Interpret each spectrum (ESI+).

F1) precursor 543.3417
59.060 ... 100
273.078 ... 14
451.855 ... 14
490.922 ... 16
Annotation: Ion formula C31H47N2O6+; adduct and structure open. This ion alone may not settle the call. (p = 0.98). Retention 49 s. CE 50.
Peaks: 59.060 C2H7N2+; 273.078 C18H11NO2+•

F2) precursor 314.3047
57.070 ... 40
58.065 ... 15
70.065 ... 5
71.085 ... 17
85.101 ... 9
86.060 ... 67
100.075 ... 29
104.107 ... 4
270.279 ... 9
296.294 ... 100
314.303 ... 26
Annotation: C19H40NO2+; most likely C19H39NO2 as [M+H]+. No structure assigned. (p = 0.76). Retention 50 s. CE 50.
Peaks: 57.070 C4H9+; 58.065 C3H8N+; 70.065 C4H8N+; 71.085 C5H11+; 85.101 C6H13+; 86.060 C4H8NO+; 100.075 C5H10NO+; 104.107 C5H14NO+; 270.279 C17H36NO+; 296.294 C19H38NO+; 314.303 C19H40NO2+ (precursor)

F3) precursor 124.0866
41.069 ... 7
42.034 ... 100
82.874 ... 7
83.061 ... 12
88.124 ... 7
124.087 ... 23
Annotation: C6H10N3+; most likely C6H9N3 as [M+H]+. No structure assigned. Likely class: Organonitrogen compounds. (p = 0.96). Retention 50 s. CE 50.
Possible structures for C6H9N3 [M+H]+ (probability): 3,3'-Iminobispropanenitrile, N#CCCNCCC#N (49%); 2,5-dimethylpyrimidin-4-amine, Cc1ncc(C)c(N)n1 (8%); other (43%)
Peaks: 42.034 C2H4N+; 83.061 C4H7N2+; 124.087 C6H10N3+ (precursor)

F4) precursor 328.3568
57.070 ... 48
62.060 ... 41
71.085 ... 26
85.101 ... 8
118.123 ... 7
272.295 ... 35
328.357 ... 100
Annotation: C21H46NO+; most likely C21H45NO as [M+H]+. No structure assigned. Likely class: Organonitrogen compounds. (p = 0.95). Retention 49 s. CE 50.
Peaks: 57.070 C4H9+; 62.060 C2H8NO+; 71.085 C5H11+; 85.101 C6H13+; 118.123 C6H16NO+; 272.295 C17H38NO+; 328.357 C21H46NO+ (precursor)

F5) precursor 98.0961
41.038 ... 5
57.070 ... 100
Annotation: Ion formula C6H12N+; adduct and structure open. (p = 0.99). Retention 49 s. CE 50.
Peaks: 41.038 C3H5+; 57.070 C4H9+

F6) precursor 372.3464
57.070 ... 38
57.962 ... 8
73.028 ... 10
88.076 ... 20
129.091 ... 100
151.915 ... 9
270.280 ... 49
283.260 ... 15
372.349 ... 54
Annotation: Tentative composition C22H46NO3+. (p = 0.78). Retention 50 s. CE 50.
Peaks: 57.070 C4H9+; 73.028 C3H5O2+; 88.076 C4H10NO+; 129.091 C7H13O2+; 270.280 C17H36NO+; 372.349 C22H46NO3+ (precursor)

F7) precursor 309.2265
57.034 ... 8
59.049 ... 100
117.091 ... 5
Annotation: Ion formula C15H33O6+; adduct and structure open. Likely class: Organooxygen compounds. Possibly formed in the source. (p = 1.00). Retention 50 s. CE 50.
Peaks: 57.034 C3H5O+; 59.049 C3H7O+; 117.091 C6H13O2+

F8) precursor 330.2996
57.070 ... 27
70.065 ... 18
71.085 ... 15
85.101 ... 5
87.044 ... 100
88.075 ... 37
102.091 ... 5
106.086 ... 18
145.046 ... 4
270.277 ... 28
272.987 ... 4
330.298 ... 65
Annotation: Ion formula C19H40NO3+; adduct and structure open. (p = 0.98). Retention 50 s. CE 50.
Possible structures for C19H39NO3 [M+H]+ (probability): CCCCCCCCCCCCCN(CCO)CCOC(C)=O (in silico) (14%); other (86%)
Peaks: 57.070 C4H9+; 70.065 C4H8N+; 71.085 C5H11+; 85.101 C6H13+; 87.044 C4H7O2+; 88.075 C4H10NO+; 102.091 C5H12NO+; 106.086 C4H12NO2+; 330.298 C19H40NO3+ (precursor)

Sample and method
MS platform: Thermo Orbitrap Exploris 240
Run type: blank
Title: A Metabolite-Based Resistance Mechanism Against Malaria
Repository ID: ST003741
